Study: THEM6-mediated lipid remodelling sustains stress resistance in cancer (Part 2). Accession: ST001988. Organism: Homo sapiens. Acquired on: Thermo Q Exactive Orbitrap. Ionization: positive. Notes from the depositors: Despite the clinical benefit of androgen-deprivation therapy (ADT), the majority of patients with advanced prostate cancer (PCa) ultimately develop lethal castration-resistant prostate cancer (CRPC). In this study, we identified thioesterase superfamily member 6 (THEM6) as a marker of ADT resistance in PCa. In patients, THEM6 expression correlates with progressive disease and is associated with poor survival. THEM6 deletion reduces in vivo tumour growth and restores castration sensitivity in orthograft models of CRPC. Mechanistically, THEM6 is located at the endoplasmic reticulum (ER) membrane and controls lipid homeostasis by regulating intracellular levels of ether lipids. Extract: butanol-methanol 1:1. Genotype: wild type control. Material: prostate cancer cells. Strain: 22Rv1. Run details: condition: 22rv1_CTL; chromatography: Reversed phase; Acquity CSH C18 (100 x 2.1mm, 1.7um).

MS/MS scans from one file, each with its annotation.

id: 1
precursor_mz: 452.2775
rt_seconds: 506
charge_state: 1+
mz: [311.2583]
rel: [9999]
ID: Lipid: LPE 16:1 (C21H42NO7P, [M+H]+). Double-bond position and branching are not determined.

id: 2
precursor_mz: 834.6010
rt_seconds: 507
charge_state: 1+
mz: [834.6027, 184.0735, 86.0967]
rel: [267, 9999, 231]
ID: Ion C48H85NO8P+, likely [M+H]+ of C48H84NO8P; structure open. Likely class: Glycerophospholipids.

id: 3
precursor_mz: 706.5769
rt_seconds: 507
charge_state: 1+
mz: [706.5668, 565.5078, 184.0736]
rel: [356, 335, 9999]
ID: [M+H]+ of PC O-31:0, C39H80NO7P.

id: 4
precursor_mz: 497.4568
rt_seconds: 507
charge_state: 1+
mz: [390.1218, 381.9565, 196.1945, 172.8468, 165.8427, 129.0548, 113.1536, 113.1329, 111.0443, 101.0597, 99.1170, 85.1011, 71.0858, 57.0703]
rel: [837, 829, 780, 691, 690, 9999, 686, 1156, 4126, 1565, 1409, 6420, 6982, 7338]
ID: The ion is C31H61O4+. Likely class: Fatty Acyls.

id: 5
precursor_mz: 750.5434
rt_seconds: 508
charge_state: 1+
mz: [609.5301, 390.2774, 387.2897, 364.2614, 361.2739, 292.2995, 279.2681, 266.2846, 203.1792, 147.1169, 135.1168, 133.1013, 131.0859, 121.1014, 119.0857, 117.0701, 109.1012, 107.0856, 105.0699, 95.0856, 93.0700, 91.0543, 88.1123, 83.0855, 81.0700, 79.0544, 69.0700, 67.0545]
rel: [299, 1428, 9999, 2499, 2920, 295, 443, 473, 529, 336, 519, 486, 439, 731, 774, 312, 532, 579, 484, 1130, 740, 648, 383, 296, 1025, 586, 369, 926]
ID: The ion is C43H77NO7P+. Likely class: Glycerophospholipids.

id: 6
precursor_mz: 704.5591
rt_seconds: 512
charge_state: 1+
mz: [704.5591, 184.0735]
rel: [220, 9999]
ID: [M+H]+ of PC O-31:1, C39H78NO7P.

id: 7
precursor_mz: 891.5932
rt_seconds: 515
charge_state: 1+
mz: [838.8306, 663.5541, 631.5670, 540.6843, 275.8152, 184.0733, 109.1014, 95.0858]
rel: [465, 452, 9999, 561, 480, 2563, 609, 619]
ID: Ion C47H88O13P+, likely [M+H]+ of C47H87O13P; structure open. Likely class: Glycerophospholipids.

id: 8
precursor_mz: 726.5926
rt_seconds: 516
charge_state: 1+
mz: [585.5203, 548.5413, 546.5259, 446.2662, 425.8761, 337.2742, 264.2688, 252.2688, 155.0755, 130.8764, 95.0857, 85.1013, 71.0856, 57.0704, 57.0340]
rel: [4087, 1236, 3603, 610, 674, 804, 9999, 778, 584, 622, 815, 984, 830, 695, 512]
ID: Fragment formulas: 548.5413 C36H70NO2+, 546.5259 C36H68NO2+, 264.2688 C18H34N+, 85.1013 C6H13+. HexCer 18:1;O2/18:1, C42H79NO8, [M+H]+; hexosylceramide by its class-specific fragments. Double-bond positions are not determined.

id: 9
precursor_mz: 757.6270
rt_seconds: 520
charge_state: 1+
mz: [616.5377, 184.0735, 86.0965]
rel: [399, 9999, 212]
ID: sphingomyelin; SM 38:2;O2; C43H85N2O6P; [M+H]+.

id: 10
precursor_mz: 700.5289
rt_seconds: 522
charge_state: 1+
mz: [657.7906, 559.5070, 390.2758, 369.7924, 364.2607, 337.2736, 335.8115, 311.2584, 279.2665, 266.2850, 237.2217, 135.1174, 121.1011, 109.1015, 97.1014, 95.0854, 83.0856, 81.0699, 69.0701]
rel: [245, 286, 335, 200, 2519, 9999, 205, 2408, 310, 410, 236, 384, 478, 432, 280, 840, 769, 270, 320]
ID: Tentative: PE O-34:3 (C39H74NO7P, [M+H]+). Belongs to ether phosphatidylethanolamine.

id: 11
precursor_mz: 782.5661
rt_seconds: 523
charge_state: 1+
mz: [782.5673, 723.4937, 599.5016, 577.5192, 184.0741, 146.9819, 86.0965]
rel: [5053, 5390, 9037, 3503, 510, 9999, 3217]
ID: The ion is C42H82NNaO8P+. Likely class: Glycerophospholipids.

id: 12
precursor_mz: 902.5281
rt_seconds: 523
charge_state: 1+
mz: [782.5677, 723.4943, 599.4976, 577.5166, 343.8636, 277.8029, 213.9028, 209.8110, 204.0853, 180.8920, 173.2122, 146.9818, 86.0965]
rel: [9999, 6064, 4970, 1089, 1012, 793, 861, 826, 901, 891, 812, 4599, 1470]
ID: No confident match or formula.

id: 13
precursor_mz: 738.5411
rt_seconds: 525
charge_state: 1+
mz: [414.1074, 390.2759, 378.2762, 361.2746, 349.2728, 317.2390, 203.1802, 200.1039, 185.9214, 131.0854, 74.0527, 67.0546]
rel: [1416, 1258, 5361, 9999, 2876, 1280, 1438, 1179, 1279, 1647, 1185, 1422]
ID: Assigned ions: 378.2762 C19H41NO4P+, 361.2746 C23H37O3+, 349.2728 C22H37O3+, 203.1802 C15H23+, 131.0854 C10H11+, 67.0546 C5H7+. The ion is C42H77NO7P+. Likely class: Glycerophospholipids.

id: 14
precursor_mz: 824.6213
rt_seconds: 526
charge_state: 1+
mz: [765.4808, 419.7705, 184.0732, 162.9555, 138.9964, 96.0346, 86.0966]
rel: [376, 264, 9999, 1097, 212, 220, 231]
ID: The ion is C47H87NO8P+. Likely class: Glycerophospholipids.

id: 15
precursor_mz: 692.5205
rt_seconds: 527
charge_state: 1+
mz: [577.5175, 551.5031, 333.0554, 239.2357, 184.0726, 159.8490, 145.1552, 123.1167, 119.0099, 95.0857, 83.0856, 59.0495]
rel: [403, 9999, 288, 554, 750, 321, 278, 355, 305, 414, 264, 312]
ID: Fragments: 551.5031 C35H67O4+, 184.0726 C5H15NO4P+, 95.0857 C7H11+. The ion is C37H75NO8P+. Likely class: Glycerophospholipids.

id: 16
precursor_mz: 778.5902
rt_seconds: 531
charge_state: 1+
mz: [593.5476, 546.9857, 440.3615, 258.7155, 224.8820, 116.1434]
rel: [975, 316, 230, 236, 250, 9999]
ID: Unknown.

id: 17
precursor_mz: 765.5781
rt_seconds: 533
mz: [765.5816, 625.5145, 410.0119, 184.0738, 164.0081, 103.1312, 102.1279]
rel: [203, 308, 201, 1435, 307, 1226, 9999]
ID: No annotation.

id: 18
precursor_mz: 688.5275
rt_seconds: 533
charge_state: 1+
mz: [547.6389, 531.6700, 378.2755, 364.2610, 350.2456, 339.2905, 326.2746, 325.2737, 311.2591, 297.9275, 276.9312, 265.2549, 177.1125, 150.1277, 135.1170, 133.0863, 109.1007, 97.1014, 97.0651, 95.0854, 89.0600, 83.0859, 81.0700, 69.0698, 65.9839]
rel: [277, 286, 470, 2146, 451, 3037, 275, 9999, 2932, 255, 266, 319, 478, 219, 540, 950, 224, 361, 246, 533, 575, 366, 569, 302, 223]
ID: Ion C38H75NO7P+, likely [M+H]+ of C38H74NO7P; structure open. Likely class: Glycerophospholipids.

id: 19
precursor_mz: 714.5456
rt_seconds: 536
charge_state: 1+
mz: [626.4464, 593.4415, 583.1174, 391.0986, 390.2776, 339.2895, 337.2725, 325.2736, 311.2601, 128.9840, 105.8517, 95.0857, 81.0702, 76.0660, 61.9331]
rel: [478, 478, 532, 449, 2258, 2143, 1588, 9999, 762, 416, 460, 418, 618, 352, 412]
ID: Fragment formulas: 390.2776 C20H41NO4P+, 339.2895 C21H39O3+, 337.2725 C21H37O3+, 325.2736 C20H37O3+. The ion is C40H77NO7P+. Likely class: Glycerophospholipids.

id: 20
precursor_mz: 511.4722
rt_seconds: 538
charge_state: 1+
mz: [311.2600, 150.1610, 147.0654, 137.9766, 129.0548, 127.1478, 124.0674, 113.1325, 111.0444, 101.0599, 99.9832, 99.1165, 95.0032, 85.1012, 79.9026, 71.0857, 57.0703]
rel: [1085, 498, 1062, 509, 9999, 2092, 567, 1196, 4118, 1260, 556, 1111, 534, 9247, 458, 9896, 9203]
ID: The ion is C32H63O4+. Likely class: Fatty Acyls.
